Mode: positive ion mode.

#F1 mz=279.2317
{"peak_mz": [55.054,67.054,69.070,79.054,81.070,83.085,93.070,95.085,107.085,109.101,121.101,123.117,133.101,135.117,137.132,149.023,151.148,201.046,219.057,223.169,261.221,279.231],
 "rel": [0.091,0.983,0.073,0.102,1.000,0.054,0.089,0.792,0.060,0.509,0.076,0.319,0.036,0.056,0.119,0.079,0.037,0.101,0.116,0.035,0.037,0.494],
 "ann": ["C4H7+","C5H7+","C5H9+","C6H7+","C6H9+","C6H11+","C7H9+","C7H11+","C8H11+","C8H13+","C9H13+","C9H15+","","C10H15+","C10H17+","","","","","","","precursor"]}
What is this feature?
Ion formula C18H31O2+; adduct and structure open. Class: Fatty Acyls. (p = 1.00). It comes off at 8.4 min.

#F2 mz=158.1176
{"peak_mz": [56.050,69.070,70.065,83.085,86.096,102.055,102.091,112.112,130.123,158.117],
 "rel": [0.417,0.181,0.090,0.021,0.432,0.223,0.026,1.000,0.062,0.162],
 "ann": ["C3H6N+","C5H9+ (loss of C3H7NO2)","C4H8N+ (loss of C4H8O2)","","C5H12N+ (loss of C3H4O2)","C4H8NO2+ (loss of C4H8)","","C7H14N+ (loss of CH2O2)","C7H16NO+ (loss of CO)","precursor"]}
What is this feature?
Ion C8H16NO2+, likely [M+H]+ of C8H15NO2; structure open. (p = 0.87). It comes off at 8.3 min.
Ranked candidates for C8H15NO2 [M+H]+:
2-(ethenylamino)-4-methylpentanoic acid, C=CNC(CC(C)C)C(=O)O (13%)
2-methyl-4-(2-methylpropyl)-1,3-oxazolidin-5-one, CC(C)CC1NC(C)OC1=O (4%)
not listed (83%)

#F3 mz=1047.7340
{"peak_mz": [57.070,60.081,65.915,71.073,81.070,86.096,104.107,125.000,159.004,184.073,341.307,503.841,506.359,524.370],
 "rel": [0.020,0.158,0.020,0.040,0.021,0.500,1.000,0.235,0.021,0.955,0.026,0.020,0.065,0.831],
 "ann": ["","C3H10N+","","","","C5H12N+","C5H14NO+","C2H6O4P+","","C5H15NO4P+","","","C26H53NO6P+",""]}
Annotation?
Ion formula C52H109N2O14P2+; adduct and structure open. Class: Glycerophospholipids. (p = 0.99). It comes off at 8.4 min.

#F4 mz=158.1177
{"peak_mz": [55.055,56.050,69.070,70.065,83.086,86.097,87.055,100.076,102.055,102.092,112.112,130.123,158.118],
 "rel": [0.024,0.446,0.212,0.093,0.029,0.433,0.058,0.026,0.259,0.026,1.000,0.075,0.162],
 "ann": ["","C3H6N+","C5H9+ (loss of C3H7NO2)","C4H8N+ (loss of C4H8O2)","","C5H12N+ (loss of C3H4O2)","","","C4H8NO2+ (loss of C4H8)","","C7H14N+ (loss of CH2O2)","C7H16NO+ (loss of CO)","precursor"]}
Best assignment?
Ion C8H16NO2+, likely [M+H]+ of C8H15NO2; structure open. Class: Carboxylic acids and derivatives. (p = 0.88). It comes off at 8.5 min.
Ranked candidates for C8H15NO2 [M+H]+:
2-(ethenylamino)-4-methylpentanoic acid, C=CNC(CC(C)C)C(=O)O (13%)
2-methyl-4-(2-methylpropyl)-1,3-oxazolidin-5-one, CC(C)CC1NC(C)OC1=O (4%)
not listed (83%)

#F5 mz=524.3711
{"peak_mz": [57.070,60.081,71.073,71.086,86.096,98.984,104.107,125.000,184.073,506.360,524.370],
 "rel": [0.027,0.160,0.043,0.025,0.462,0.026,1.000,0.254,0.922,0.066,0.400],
 "ann": ["","C3H10N+","","","C5H12N+","","C5H14NO+","C2H6O4P+","C5H15NO4P+","C26H53NO6P+ (loss of H2O)","precursor"]}
What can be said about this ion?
Fragments are those of a lysophosphatidylcholine. Mass fits LPC 18:0, C26H54NO7P, as [M+H]+. Branching and the place of the chain on the backbone are not determined. It comes off at 8.4 min.

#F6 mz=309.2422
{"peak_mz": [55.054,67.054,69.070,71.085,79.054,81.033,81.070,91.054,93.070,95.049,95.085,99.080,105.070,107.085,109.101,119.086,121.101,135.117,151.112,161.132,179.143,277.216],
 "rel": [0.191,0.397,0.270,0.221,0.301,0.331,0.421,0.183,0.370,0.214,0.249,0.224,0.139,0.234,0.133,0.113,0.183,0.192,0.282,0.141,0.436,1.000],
 "ann": ["C4H7+","C5H7+","C5H9+","C5H11+","C6H7+","C5H5O+","C6H9+","C7H7+","C7H9+","C6H7O+","C7H11+","C6H11O+","C8H9+","C8H11+","C8H13+","C9H11+","C9H13+","C10H15+","C10H15O+","C12H17+","C12H19O+","C18H29O2+ (loss of CH4O)"]}
What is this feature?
Ion formula C19H33O3+; adduct and structure open. Class: Fatty Acyls. (p = 1.00). It comes off at 8.4 min.

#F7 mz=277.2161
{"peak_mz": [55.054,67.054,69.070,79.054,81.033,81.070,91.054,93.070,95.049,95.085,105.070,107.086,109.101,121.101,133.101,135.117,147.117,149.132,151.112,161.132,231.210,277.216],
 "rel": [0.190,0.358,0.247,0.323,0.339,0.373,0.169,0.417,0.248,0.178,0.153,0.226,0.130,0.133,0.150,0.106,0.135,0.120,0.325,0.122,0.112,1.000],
 "ann": ["C4H7+","C5H7+","C5H9+","C6H7+","C5H5O+","C6H9+","C7H7+","C7H9+","C6H7O+","C7H11+","C8H9+","C8H11+","C8H13+","C9H13+","C10H13+","C10H15+","C11H15+","C11H17+","C10H15O+","C12H17+","C17H27+ (loss of CH2O2)","precursor"]}
What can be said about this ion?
Ion formula C18H29O2+; adduct and structure open. (p = 1.00). It comes off at 8.4 min.

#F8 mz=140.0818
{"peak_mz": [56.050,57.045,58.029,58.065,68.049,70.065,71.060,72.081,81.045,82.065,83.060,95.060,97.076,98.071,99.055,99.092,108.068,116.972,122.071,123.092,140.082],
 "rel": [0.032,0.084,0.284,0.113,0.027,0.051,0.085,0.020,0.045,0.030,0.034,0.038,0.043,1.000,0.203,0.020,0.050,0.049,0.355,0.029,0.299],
 "ann": ["","C2H5N2+ (loss of C4H5NO)","C2H4NO+ (loss of C4H6N2)","C3H8N+ (loss of C3H2N2O)","","C4H8N+ (loss of C2H2N2O)","C3H7N2+ (loss of C3H3NO)","","C4H5N2+ (loss of C2H5NO)","","","","C5H9N2+ (loss of HNCO)","C4H8N3+ (loss of C2H2O)","C4H7N2O+ (loss of C2H3N)","","","","C6H8N3+ (loss of H2O)","","precursor"]}
Identity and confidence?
Ion C6H10N3O+, likely [M+H]+ of C6H9N3O; structure open. (p = 0.85). It comes off at 8.3 min.

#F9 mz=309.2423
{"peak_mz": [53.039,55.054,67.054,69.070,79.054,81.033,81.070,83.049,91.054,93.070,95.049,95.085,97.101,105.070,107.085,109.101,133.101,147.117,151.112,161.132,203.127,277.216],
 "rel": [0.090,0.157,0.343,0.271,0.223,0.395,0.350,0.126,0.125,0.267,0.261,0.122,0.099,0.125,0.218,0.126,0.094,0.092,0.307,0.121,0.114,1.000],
 "ann": ["C4H5+","C4H7+","C5H7+","C5H9+","C6H7+","C5H5O+","C6H9+","C5H7O+","C7H7+","C7H9+","C6H7O+","C7H11+","C7H13+","C8H9+","C8H11+","C8H13+","C10H13+","C11H15+","C10H15O+","C12H17+","","C18H29O2+ (loss of CH4O)"]}
Which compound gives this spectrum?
Ion formula C19H33O3+; adduct and structure open. Class: Fatty Acyls. (p = 1.00). It comes off at 8.4 min.

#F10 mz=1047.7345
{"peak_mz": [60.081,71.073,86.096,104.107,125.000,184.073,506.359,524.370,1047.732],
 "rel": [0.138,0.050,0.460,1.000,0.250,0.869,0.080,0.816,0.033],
 "ann": ["C3H10N+","","C5H12N+","C5H14NO+","C2H6O4P+","C5H15NO4P+","C26H53NO6P+","","precursor"]}
Best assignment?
Ion formula C52H109N2O14P2+; adduct and structure open. (p = 0.99). It comes off at 8.3 min.

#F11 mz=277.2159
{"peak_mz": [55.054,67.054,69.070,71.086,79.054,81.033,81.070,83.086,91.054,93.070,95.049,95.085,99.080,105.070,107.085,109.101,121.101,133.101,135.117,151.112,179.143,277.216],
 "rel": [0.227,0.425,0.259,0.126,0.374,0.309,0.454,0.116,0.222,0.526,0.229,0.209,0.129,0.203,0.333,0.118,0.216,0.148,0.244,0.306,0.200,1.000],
 "ann": ["C4H7+","C5H7+","C5H9+","C5H11+","C6H7+","C5H5O+","C6H9+","C6H11+","C7H7+","C7H9+","C6H7O+","C7H11+","C6H11O+","C8H9+","C8H11+","C8H13+","C9H13+","C10H13+","C10H15+","C10H15O+","C12H19O+ (loss of C6H10O)","precursor"]}
What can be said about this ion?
Ion formula C18H29O2+; adduct and structure open. Possibly formed in the source. (p = 1.00). It comes off at 8.3 min.

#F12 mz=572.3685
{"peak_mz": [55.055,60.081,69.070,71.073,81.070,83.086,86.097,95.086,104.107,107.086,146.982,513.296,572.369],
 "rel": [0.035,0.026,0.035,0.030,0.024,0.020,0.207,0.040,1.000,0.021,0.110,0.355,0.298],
 "ann": ["","","","","","","C5H12N+","","C5H14NO+","","C2H5NaO4P+","C25H47NaO7P+ (loss of C3H9N)","precursor"]}
What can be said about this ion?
Ion C28H56NNaO7P+, likely [M+Na]+ of C28H56NO7P; structure open. Class: Glycerophospholipids. (p = 0.99). It comes off at 8.5 min.

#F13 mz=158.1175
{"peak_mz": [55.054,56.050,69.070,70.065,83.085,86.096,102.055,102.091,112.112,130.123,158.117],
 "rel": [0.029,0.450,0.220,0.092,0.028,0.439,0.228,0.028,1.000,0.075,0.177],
 "ann": ["","C3H6N+","C5H9+ (loss of C3H7NO2)","C4H8N+ (loss of C4H8O2)","","C5H12N+ (loss of C3H4O2)","C4H8NO2+ (loss of C4H8)","","C7H14N+ (loss of CH2O2)","C7H16NO+ (loss of CO)","precursor"]}
What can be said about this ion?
Ion C8H16NO2+, likely [M+H]+ of C8H15NO2; structure open. Class: Carboxylic acids and derivatives. (p = 0.87). It comes off at 8.4 min.
Ranked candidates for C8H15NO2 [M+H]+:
2-(ethenylamino)-4-methylpentanoic acid, C=CNC(CC(C)C)C(=O)O (13%)
2-methyl-4-(2-methylpropyl)-1,3-oxazolidin-5-one, CC(C)CC1NC(C)OC1=O (4%)
not listed (83%)

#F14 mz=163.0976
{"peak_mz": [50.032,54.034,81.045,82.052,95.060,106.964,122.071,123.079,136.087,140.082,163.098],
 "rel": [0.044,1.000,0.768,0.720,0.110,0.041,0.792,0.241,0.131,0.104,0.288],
 "ann": ["","C3H4N+","C4H5N2+ (loss of C4H6N2)","","C5H7N2+ (loss of C3H4N2)","","C6H8N3+ (loss of C2H3N)","C6H9N3+•","C7H10N3+ (loss of HCN)","","precursor"]}
What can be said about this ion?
Ion formula C8H11N4+; adduct and structure open. (p = 1.00). It comes off at 8.3 min.

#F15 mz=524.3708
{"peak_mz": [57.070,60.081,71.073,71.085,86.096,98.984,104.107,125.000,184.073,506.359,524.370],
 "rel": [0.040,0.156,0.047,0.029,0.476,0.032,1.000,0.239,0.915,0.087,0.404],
 "ann": ["","C3H10N+","","","C5H12N+","","C5H14NO+","C2H6O4P+","C5H15NO4P+","C26H53NO6P+ (loss of H2O)","precursor"]}
What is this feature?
LPC 18:0, C26H54NO7P, [M+H]+; lysophosphatidylcholine by its class-specific fragments. It comes off at 8.4 min.

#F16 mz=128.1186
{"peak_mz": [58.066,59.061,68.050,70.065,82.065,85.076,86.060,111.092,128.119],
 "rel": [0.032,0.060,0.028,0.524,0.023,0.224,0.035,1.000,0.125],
 "ann": ["","C2H7N2+ (loss of C4H7N)","","C4H8N+ (loss of C2H6N2)","","C4H9N2+ (loss of C2H5N)","","C6H11N2+ (loss of NH3)","precursor"]}
Annotation?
Ion C6H14N3+, likely [M+H]+ of C6H13N3; structure open. (p = 0.91). It comes off at 8.5 min.
Ranked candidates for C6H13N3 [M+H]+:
2-(2-methyl-4,5-dihydroimidazol-1-yl)ethanamine, CC1=NCCN1CCN (23%)
(2-methyl-1,4,5,6-tetrahydropyrimidin-6-yl)methanamine, CC1=NCCC(CN)N1 (6%)
2,6-dimethyl-1,4,5,6-tetrahydropyrimidin-4-amine, CC1=NC(N)CC(C)N1 (4%)
not listed (67%)

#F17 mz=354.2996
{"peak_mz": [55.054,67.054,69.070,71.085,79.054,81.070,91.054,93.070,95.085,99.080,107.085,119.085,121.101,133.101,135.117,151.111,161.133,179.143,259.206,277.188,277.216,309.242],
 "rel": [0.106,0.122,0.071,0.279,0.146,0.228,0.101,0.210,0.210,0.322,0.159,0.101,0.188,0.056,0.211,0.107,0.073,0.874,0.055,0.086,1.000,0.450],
 "ann": ["C4H7+","C5H7+","C5H9+","C5H11+","C6H7+","C6H9+","C7H7+","C7H9+","C7H11+","C6H11O+","C8H11+","C9H11+","C9H13+","C10H13+","C10H15+","C10H15O+","C12H17+","C12H19O+","C18H27O+ (loss of C3H13NO2)","","C18H29O2+ (loss of C3H11NO)","C19H33O3+ (loss of C2H7N)"]}
Identity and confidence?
Ion formula C21H40NO3+; adduct and structure open. (p = 0.98). It comes off at 8.3 min.

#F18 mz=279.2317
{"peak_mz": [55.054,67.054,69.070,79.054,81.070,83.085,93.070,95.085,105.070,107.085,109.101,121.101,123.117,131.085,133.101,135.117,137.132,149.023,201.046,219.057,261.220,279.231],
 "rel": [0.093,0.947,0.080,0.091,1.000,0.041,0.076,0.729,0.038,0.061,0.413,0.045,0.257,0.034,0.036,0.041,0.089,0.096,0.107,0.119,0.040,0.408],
 "ann": ["C4H7+","C5H7+","C5H9+","C6H7+","C6H9+","C6H11+","C7H9+","C7H11+","","C8H11+","C8H13+","C9H13+","C9H15+","","","C10H15+","C10H17+","","","","","precursor"]}
Best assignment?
Ion formula C18H31O2+; adduct and structure open. Class: Fatty Acyls. (p = 1.00). It comes off at 8.4 min.

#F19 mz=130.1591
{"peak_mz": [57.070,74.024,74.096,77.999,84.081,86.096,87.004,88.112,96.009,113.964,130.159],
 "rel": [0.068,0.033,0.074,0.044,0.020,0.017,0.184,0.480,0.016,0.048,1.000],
 "ann": ["C4H9+ (loss of C4H11N)","","C4H12N+ (loss of C4H8)","","","","","C5H14N+ (loss of C3H6)","","","precursor"]}
Best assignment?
Ion formula C8H20N+; adduct and structure open. Class: Organonitrogen compounds. (p = 1.00). It comes off at 8.4 min.

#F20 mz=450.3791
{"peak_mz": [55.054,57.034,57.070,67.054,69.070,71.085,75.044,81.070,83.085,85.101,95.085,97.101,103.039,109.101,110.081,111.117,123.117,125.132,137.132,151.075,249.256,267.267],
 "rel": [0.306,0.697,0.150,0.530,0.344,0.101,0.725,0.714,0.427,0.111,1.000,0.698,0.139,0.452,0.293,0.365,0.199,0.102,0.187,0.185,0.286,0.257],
 "ann": ["C4H7+","C3H5O+","C4H9+","C5H7+","C5H9+","C5H11+","C3H7O2+","C6H9+","C6H11+","C6H13+","C7H11+","C7H13+","C4H7O3+","C8H13+","","C8H15+","C9H15+","C9H17+","C10H17+","C9H11O2+","",""]}
What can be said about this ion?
Ion C24H52NO6+, likely [M+NH4]+ of C24H48O6; structure open. Class: Fatty Acyls. (p = 0.97). It comes off at 8.3 min.

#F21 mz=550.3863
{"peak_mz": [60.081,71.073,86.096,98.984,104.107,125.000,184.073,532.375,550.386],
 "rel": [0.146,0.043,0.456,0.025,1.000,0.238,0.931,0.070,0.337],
 "ann": ["C3H10N+","","C5H12N+","","C5H14NO+","C2H6O4P+","C5H15NO4P+","C28H55NO6P+ (loss of H2O)","precursor"]}
Annotation?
Fragments are those of a lysophosphatidylcholine. Mass fits LPC 20:1, C28H56NO7P, as [M+H]+. It comes off at 8.4 min.

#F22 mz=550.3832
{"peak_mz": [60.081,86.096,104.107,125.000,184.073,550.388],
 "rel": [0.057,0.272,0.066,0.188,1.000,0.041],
 "ann": ["C3H10N+","C5H12N+","C5H14NO+","C2H6O4P+","C5H15NO4P+","precursor"]}
Which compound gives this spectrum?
Ion formula C28H57NO7P+; adduct and structure open. Class: Glycerophospholipids. (p = 1.00). It comes off at 8.3 min.

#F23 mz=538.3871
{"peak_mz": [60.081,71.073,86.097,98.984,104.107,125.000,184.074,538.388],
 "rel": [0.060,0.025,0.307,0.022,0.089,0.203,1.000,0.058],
 "ann": ["C3H10N+","","C5H12N+","","C5H14NO+","C2H6O4P+","C5H15NO4P+","precursor"]}
What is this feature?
lysophosphatidylcholine; LPC 19:0; C27H56NO7P; [M+H]+. It comes off at 8.5 min.

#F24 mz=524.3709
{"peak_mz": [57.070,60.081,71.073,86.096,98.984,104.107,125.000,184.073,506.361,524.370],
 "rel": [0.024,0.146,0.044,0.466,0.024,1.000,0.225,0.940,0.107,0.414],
 "ann": ["","C3H10N+","","C5H12N+","","C5H14NO+","C2H6O4P+","C5H15NO4P+","C26H53NO6P+ (loss of H2O)","precursor"]}
Which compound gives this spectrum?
LPC 18:0, C26H54NO7P, [M+H]+; lysophosphatidylcholine by its class-specific fragments. It comes off at 8.3 min.

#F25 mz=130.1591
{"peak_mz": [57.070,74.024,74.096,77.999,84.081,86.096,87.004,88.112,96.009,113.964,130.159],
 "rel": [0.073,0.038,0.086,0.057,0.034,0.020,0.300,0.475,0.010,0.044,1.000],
 "ann": ["C4H9+ (loss of C4H11N)","","C4H12N+ (loss of C4H8)","","","C5H12N+ (loss of C3H8)","","C5H14N+ (loss of C3H6)","","","precursor"]}
Annotation?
Ion formula C8H20N+; adduct and structure open. Class: Organonitrogen compounds. (p = 1.00). It comes off at 8.4 min.

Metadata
Species: Mus musculus
Mass spectrometer: Q Exactive
Study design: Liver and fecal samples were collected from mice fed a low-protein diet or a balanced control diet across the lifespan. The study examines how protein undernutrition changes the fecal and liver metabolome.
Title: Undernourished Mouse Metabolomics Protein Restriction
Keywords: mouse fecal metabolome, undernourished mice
